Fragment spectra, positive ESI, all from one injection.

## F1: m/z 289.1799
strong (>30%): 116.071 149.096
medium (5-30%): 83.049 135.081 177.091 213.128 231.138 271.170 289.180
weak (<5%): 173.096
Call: The ion is C18H25O3+. Estimated probability 1.00. It comes off at 7.4 min.
Peak assignments: 83.049 = C5H7O+; 135.081 = C9H11O+; 149.096 = C10H13O+; 177.091 = C11H13O2+; 213.128 = C15H17O+; 231.138 = C15H19O2+; 271.170 = C18H23O2+; 289.180 = precursor

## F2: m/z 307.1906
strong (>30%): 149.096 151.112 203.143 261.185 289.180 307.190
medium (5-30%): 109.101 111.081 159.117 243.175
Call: The ion is C18H27O4+. Estimated probability 1.00. It comes off at 7.4 min.
Peak assignments: 109.101 = C8H13+; 111.081 = C7H11O+; 149.096 = C10H13O+; 151.112 = C10H15O+; 159.117 = C12H15+; 203.143 = C14H19O+; 243.175 = C17H23O+; 261.185 = C17H25O2+; 289.180 = C18H25O3+; 307.190 = precursor

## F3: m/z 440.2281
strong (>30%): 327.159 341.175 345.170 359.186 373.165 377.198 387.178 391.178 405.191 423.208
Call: Ion C22H34NO8+, likely [M+NH4]+ of C22H30O8; structure open. Estimated probability 0.98. It comes off at 7.4 min.
Peak assignments: 327.159 = C20H23O4+; 341.175 = C21H25O4+; 345.170 = C20H25O5+; 359.186 = C21H27O5+; 373.165 = C21H25O6+; 405.191 = C22H29O7+

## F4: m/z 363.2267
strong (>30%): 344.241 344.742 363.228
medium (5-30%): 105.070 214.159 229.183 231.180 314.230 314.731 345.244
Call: Unknown. It comes off at 7.4 min.

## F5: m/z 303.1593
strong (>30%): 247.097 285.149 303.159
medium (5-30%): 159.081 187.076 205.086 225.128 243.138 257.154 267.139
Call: The ion is C18H23O4+. Estimated probability 1.00. It comes off at 7.5 min.
Peak assignments: 159.081 = C11H11O+; 187.076 = C12H11O2+; 205.086 = C12H13O3+; 225.128 = C16H17O+; 243.138 = C16H19O2+; 247.097 = C14H15O4+; 257.154 = C17H21O2+; 267.139 = C18H19O2+; 285.149 = C18H21O3+; 303.159 = precursor

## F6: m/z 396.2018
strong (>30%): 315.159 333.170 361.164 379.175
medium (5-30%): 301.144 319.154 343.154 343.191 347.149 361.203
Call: Ion C20H30NO7+, likely [M+NH4]+ of C20H26O7; structure open. Estimated probability 0.99. It comes off at 7.5 min.
Peak assignments: 301.144 = C18H21O4+; 315.159 = C19H23O4+; 319.154 = C18H23O5+; 333.170 = C19H25O5+; 343.154 = C20H23O5+; 347.149 = C19H23O6+; 361.164 = C20H25O6+; 379.175 = C20H27O7+

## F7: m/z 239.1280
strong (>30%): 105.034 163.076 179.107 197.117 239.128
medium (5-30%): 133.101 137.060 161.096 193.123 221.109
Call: Ion C13H19O4+, likely [M+H]+ of C13H18O4; structure open. Likely class: Benzene and substituted derivatives. Estimated probability 0.96. It comes off at 7.5 min.
Peak assignments: 105.034 = C7H5O+; 133.101 = C10H13+; 137.060 = C8H9O2+; 161.096 = C11H13O+; 163.076 = C10H11O2+; 179.107 = C11H15O2+; 193.123 = C12H17O2+; 197.117 = C11H17O3+; 239.128 = precursor

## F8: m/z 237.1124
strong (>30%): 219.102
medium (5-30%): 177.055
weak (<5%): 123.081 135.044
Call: Ion C13H17O4+, likely [M+H]+ of C13H16O4; structure open. Estimated probability 0.93. It comes off at 7.5 min.
Peak assignments: 135.044 = C8H7O2+; 177.055 = C10H9O3+; 219.102 = C13H15O3+

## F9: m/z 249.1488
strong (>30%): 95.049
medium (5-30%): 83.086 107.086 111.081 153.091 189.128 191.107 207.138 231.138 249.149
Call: The ion is C15H21O3+. Estimated probability 1.00. It comes off at 7.5 min.
Peak assignments: 83.086 = C6H11+; 95.049 = C6H7O+; 107.086 = C8H11+; 111.081 = C7H11O+; 153.091 = C9H13O2+; 189.128 = C13H17O+; 191.107 = C12H15O2+; 207.138 = C13H19O2+; 231.138 = C15H19O2+; 249.149 = precursor

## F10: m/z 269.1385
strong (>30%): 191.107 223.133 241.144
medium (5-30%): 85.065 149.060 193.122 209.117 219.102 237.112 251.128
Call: The ion is C14H21O5+. Estimated probability 1.00. It comes off at 7.6 min.
Peak assignments: 85.065 = C5H9O+; 149.060 = C9H9O2+; 191.107 = C12H15O2+; 193.122 = C12H17O2+; 209.117 = C12H17O3+; 219.102 = C13H15O3+; 223.133 = C13H19O3+; 237.112 = C13H17O4+; 241.144 = C13H21O4+; 251.128 = C14H19O4+

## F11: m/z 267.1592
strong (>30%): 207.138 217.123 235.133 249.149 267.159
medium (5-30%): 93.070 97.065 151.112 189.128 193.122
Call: The ion is C15H23O4+. Estimated probability 1.00. It comes off at 7.6 min.
Peak assignments: 93.070 = C7H9+; 97.065 = C6H9O+; 151.112 = C10H15O+; 189.128 = C13H17O+; 193.122 = C12H17O2+; 207.138 = C13H19O2+; 217.123 = C14H17O2+; 235.133 = C14H19O3+; 249.149 = C15H21O3+; 267.159 = precursor

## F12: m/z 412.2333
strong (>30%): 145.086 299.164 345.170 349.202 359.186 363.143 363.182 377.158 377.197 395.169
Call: Ion C21H34NO7+, likely [M+NH4]+ of C21H30O7; structure open. Estimated probability 0.99. It comes off at 7.7 min.
Peak assignments: 145.086 = C7H13O3+; 299.164 = C19H23O3+; 345.170 = C20H25O5+; 349.202 = C20H29O5+; 359.186 = C21H27O5+; 363.182 = C20H27O6+; 377.197 = C21H29O6+

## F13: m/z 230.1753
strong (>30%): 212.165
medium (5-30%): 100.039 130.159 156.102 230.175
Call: Ion C12H24NO3+, likely [M+H]+ of C12H23NO3; structure open. Likely class: Fatty Acyls. Estimated probability 0.99. It comes off at 7.7 min.
Chance of each structure for C12H23NO3 [M+H]+: 0.32 4-(dibutylamino)-4-oxobutanoic acid, CCCCN(CCCC)C(=O)CCC(=O)O; 0.04 4-(octylamino)-4-oxobutanoic acid, CCCCCCCCNC(=O)CCC(=O)O; 0.04 4-[bis(2-methylpropyl)amino]-4-oxobutanoic acid, CC(C)CN(CC(C)C)C(=O)CCC(=O)O; 0.60 something else
Peak assignments: 100.039 = C4H6NO2+; 130.159 = C8H20N+; 156.102 = C8H14NO2+; 212.165 = C12H22NO2+; 230.175 = precursor

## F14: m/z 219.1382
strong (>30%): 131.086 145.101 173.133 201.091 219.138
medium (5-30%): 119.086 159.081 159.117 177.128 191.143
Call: The ion is C14H19O2+. Estimated probability 1.00. It comes off at 7.7 min.
Peak assignments: 119.086 = C9H11+; 131.086 = C10H11+; 145.101 = C11H13+; 159.081 = C11H11O+; 159.117 = C12H15+; 173.133 = C13H17+; 177.128 = C12H17O+; 191.143 = C13H19O+; 219.138 = precursor

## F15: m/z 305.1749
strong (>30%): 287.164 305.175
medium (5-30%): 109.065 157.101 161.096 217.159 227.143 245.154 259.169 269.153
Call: The ion is C18H25O4+. Estimated probability 1.00. It comes off at 7.7 min.
Peak assignments: 109.065 = C7H9O+; 157.101 = C12H13+; 161.096 = C11H13O+; 217.159 = C15H21O+; 227.143 = C16H19O+; 245.154 = C16H21O2+; 259.169 = C17H23O2+; 269.153 = C18H21O2+; 287.164 = C18H23O3+; 305.175 = precursor

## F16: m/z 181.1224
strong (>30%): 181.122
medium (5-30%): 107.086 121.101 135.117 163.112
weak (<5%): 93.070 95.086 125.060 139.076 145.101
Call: [M+H]+, C11H16O2, CC1(C)CCCC2(C)OC(=O)C=C12, Dihydroactinidiolide [level 2]. Compound class: Organoheterocyclic compounds > Benzofurans. It comes off at 7.8 min.
Peak assignments: 93.070 = C7H9+; 95.086 = C7H11+; 107.086 = C8H11+; 121.101 = C9H13+; 125.060 = C7H9O2+; 135.117 = C10H15+; 139.076 = C8H11O2+; 145.101 = C11H13+; 163.112 = C11H15O+; 181.122 = precursor

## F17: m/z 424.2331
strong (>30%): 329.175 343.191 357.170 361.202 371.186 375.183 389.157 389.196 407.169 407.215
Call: Ion C22H34NO7+, likely [M+NH4]+ of C22H30O7; structure open. Estimated probability 0.97. It comes off at 7.8 min.
Peak assignments: 329.175 = C20H25O4+; 343.191 = C21H27O4+; 357.170 = C21H25O5+; 361.202 = C21H29O5+; 371.186 = C22H27O5+; 389.196 = C22H29O6+

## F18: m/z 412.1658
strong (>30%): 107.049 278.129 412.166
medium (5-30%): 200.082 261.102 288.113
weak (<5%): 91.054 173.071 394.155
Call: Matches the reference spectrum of Coelenteramide. Formula C25H21N3O3, ion [M+H]+, structure c1(N=C(O)Cc2ccc(O)cc2)ncc(-c2ccc(O)cc2)nc1Cc1ccccc1. Compound class: Benzenoids > Benzene and substituted derivatives. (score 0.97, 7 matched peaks). It comes off at 7.8 min.
Peak assignments: 91.054 = C7H7+ benzyl/tropylium; 107.049 = C7H7O+ hydroxybenzyl; 200.082 = C11H10N3O+; 261.102 = C17H13N2O+ (piece *c1ncc(-c2ccc(O)cc2)nc1Cc1ccccc1); 278.129 = C17H16N3O+; 288.113 = C18H14N3O+; 394.155 = C25H20N3O2+; 412.166 = precursor

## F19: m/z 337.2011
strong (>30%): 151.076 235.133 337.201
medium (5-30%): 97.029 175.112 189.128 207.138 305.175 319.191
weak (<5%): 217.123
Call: Ion C19H29O5+, likely [M+H]+ of C19H28O5; structure open. Estimated probability 0.83. It comes off at 7.8 min.
Peak assignments: 97.029 = C5H5O2+; 151.076 = C9H11O2+; 175.112 = C12H15O+; 189.128 = C13H17O+; 207.138 = C13H19O2+; 217.123 = C14H17O2+; 235.133 = C14H19O3+; 305.175 = C18H25O4+; 319.191 = C19H27O4+; 337.201 = precursor

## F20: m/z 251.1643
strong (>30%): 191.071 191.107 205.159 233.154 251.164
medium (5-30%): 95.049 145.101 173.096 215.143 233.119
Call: Ion C15H23O3+, likely [M+H]+ of C15H22O3; structure open. Estimated probability 0.92. It comes off at 7.8 min.
Peak assignments: 95.049 = C6H7O+; 145.101 = C11H13+; 173.096 = C12H13O+; 191.107 = C12H15O2+; 205.159 = C14H21O+; 215.143 = C15H19O+; 233.154 = C15H21O2+; 251.164 = precursor

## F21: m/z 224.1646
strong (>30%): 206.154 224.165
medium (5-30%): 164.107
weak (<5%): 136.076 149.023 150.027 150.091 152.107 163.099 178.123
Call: The ion is C13H22NO2+. Estimated probability 1.00. It comes off at 7.9 min.
Peak assignments: 150.091 = C9H12NO+; 152.107 = C9H14NO+; 164.107 = C10H14NO+; 178.123 = C11H16NO+; 206.154 = C13H20NO+; 224.165 = precursor

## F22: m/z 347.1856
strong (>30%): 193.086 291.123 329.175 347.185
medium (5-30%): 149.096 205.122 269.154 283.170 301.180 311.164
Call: The ion is C20H27O5+. Estimated probability 1.00. It comes off at 7.9 min.
Peak assignments: 149.096 = C10H13O+; 193.086 = C11H13O3+; 205.122 = C13H17O2+; 269.154 = C18H21O2+; 283.170 = C19H23O2+; 291.123 = C16H19O5+; 301.180 = C19H25O3+; 311.164 = C20H23O3+; 329.175 = C20H25O4+; 347.185 = precursor

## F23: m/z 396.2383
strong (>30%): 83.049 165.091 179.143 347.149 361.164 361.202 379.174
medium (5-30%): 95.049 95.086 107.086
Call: Ion C21H34NO6+, likely [M+NH4]+ of C21H30O6; structure open. Estimated probability 0.94. It comes off at 8.0 min.
Peak assignments: 83.049 = C5H7O+; 95.049 = C6H7O+; 95.086 = C7H11+; 107.086 = C8H11+; 165.091 = C10H13O2+; 179.143 = C12H19O+; 361.202 = C21H29O5+

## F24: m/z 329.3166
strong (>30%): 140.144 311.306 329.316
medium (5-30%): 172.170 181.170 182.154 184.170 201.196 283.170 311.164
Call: Ion C19H41N2O2+, likely [M+H]+ of C19H40N2O2; structure open. Likely class: Carboxylic acids and derivatives. Estimated probability 0.97. It comes off at 8.1 min.
Peak assignments: 140.144 = C9H18N+; 172.170 = C10H22NO+; 184.170 = C11H22NO+; 201.196 = C11H25N2O+; 311.306 = C19H39N2O+; 329.316 = precursor

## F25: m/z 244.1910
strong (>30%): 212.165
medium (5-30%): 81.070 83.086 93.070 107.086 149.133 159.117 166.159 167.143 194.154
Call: Ion C13H26NO3+, likely [M+H]+ of C13H25NO3; structure open. Likely class: Fatty Acyls. Estimated probability 1.00. It comes off at 8.1 min.
Peak assignments: 81.070 = C6H9+; 83.086 = C6H11+; 93.070 = C7H9+; 107.086 = C8H11+; 149.133 = C11H17+; 159.117 = C12H15+; 166.159 = C11H20N+; 167.143 = C11H19O+; 194.154 = C12H20NO+; 212.165 = C12H22NO2+

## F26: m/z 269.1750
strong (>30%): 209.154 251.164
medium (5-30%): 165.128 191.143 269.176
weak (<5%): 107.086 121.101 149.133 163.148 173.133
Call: Ion C15H25O4+, likely [M+H]+ of C15H24O4; structure open. Estimated probability 0.93. It comes off at 8.1 min.
Peak assignments: 107.086 = C8H11+; 149.133 = C11H17+; 163.148 = C12H19+; 165.128 = C11H17O+; 173.133 = C13H17+; 191.143 = C13H19O+; 209.154 = C13H21O2+; 251.164 = C15H23O3+; 269.176 = precursor

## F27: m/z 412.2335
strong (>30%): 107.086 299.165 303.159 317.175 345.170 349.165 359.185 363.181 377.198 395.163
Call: Ion C21H34NO7+, likely [M+NH4]+ of C21H30O7; structure open. Estimated probability 0.97. It comes off at 8.1 min.
Peak assignments: 107.086 = C8H11+; 299.165 = C19H23O3+; 303.159 = C18H23O4+; 317.175 = C19H25O4+; 345.170 = C20H25O5+; 349.165 = C19H25O6+; 359.185 = C21H27O5+; 363.181 = C20H27O6+

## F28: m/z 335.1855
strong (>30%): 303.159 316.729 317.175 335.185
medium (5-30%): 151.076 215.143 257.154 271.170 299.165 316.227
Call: The ion is C19H27O5+. Estimated probability 1.00. It comes off at 8.2 min.
Peak assignments: 151.076 = C9H11O2+; 215.143 = C15H19O+; 257.154 = C17H21O2+; 271.170 = C18H23O2+; 299.165 = C19H23O3+; 303.159 = C18H23O4+; 317.175 = C19H25O4+; 335.185 = precursor

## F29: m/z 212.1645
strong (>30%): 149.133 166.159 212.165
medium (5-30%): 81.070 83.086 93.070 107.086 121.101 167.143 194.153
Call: The ion is C12H22NO2+. Estimated probability 1.00. It comes off at 8.2 min.
Peak assignments: 81.070 = C6H9+; 83.086 = C6H11+; 93.070 = C7H9+; 107.086 = C8H11+; 121.101 = C9H13+; 149.133 = C11H17+; 166.159 = C11H20N+; 167.143 = C11H19O+; 194.153 = C12H20NO+; 212.165 = precursor

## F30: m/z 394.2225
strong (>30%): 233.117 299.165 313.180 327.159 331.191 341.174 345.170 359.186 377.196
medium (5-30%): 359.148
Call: Ion C21H32NO6+, likely [M+NH4]+ of C21H28O6; structure open. Estimated probability 0.97. It comes off at 8.2 min.
Peak assignments: 233.117 = C14H17O3+; 299.165 = C19H23O3+; 313.180 = C20H25O3+; 327.159 = C20H23O4+; 331.191 = C20H27O4+; 341.174 = C21H25O4+; 345.170 = C20H25O5+; 359.186 = C21H27O5+; 377.196 = C21H29O6+

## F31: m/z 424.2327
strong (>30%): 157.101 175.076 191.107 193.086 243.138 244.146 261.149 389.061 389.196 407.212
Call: Ion C22H34NO7+, likely [M+NH4]+ of C22H30O7; structure open. Estimated probability 0.97. It comes off at 8.2 min.
Peak assignments: 157.101 = C12H13+; 175.076 = C11H11O2+; 191.107 = C12H15O2+; 193.086 = C11H13O3+; 243.138 = C16H19O2+; 244.146 = C16H20O2+•; 261.149 = C16H21O3+; 389.196 = C22H29O6+

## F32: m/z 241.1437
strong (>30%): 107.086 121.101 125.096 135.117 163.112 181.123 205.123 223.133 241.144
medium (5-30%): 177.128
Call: Ion C13H21O4+, likely [M+H]+ of C13H20O4; structure open. Estimated probability 0.96. It comes off at 8.3 min.
Peak assignments: 107.086 = C8H11+; 121.101 = C9H13+; 125.096 = C8H13O+; 135.117 = C10H15+; 163.112 = C11H15O+; 177.128 = C12H17O+; 181.123 = C11H17O2+; 205.123 = C13H17O2+; 223.133 = C13H19O3+; 241.144 = precursor

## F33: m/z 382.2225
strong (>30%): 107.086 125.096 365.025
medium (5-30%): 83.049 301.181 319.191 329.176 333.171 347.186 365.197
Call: Ion C20H32NO6+, likely [M+NH4]+ of C20H28O6; structure open. Estimated probability 0.96. It comes off at 8.3 min.
Peak assignments: 83.049 = C5H7O+; 107.086 = C8H11+; 125.096 = C8H13O+; 301.181 = C19H25O3+; 319.191 = C19H27O4+; 329.176 = C20H25O4+; 333.171 = C19H25O5+; 347.186 = C20H27O5+; 365.197 = C20H29O6+

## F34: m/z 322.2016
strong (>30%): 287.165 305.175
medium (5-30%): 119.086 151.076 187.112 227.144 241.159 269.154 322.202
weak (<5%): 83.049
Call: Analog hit: Psilostachyin B | C=C1C(=O)OC2C1CCC(C)=C1CCC(=O)OC12C | [M+NH4]+ | delta +42.0470 | +C3H6. (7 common, 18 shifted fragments) That gives C18H24O4 ([M+NH4]+). Treat the relationship as a lead only. It comes off at 8.4 min.
Peak assignments: 119.086 = C9H11+; 187.112 = C13H15O+; 227.144 = C16H19O+; 241.159 = C17H21O+; 269.154 = C18H21O2+; 287.165 = C18H23O3+; 305.175 = C18H25O4+; 322.202 = precursor

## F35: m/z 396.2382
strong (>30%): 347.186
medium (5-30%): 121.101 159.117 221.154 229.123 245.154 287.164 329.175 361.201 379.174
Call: Ion C21H34NO6+, likely [M+NH4]+ of C21H30O6; structure open. Estimated probability 0.98. It comes off at 8.5 min.
Peak assignments: 121.101 = C9H13+; 159.117 = C12H15+; 221.154 = C14H21O2+; 245.154 = C16H21O2+; 287.164 = C18H23O3+; 329.175 = C20H25O4+; 347.186 = C20H27O5+; 361.201 = C21H29O5+

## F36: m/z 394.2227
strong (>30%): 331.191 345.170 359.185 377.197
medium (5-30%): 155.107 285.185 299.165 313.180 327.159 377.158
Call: Ion C21H32NO6+, likely [M+NH4]+ of C21H28O6; structure open. Estimated probability 0.95. It comes off at 8.6 min.
Peak assignments: 155.107 = C9H15O2+; 285.185 = C19H25O2+; 299.165 = C19H23O3+; 313.180 = C20H25O3+; 327.159 = C20H23O4+; 331.191 = C20H27O4+; 345.170 = C20H25O5+; 359.185 = C21H27O5+; 377.197 = C21H29O6+

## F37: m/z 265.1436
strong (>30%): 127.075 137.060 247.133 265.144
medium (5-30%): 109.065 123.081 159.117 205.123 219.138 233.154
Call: The ion is C15H21O4+. Estimated probability 1.00. It comes off at 8.6 min.
Peak assignments: 109.065 = C7H9O+; 123.081 = C8H11O+; 127.075 = C7H11O2+; 137.060 = C8H9O2+; 159.117 = C12H15+; 205.123 = C13H17O2+; 219.138 = C14H19O2+; 247.133 = C15H19O3+; 265.144 = precursor

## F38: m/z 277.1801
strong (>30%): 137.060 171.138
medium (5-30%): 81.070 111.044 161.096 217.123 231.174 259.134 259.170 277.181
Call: The ion is C17H25O3+. Estimated probability 1.00. It comes off at 8.7 min.
Peak assignments: 81.070 = C6H9+; 111.044 = C6H7O2+; 137.060 = C8H9O2+; 161.096 = C11H13O+; 171.138 = C10H19O2+; 217.123 = C14H17O2+; 231.174 = C16H23O+; 259.170 = C17H23O2+; 277.181 = precursor

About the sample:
Source given for the study: Ocean Environmental Samples
Mass spectrometer: Q Exactive
Method: Q Exactive LC-MS
Project: 220420 PlumesBlooms EnvMetabOrbi
Repository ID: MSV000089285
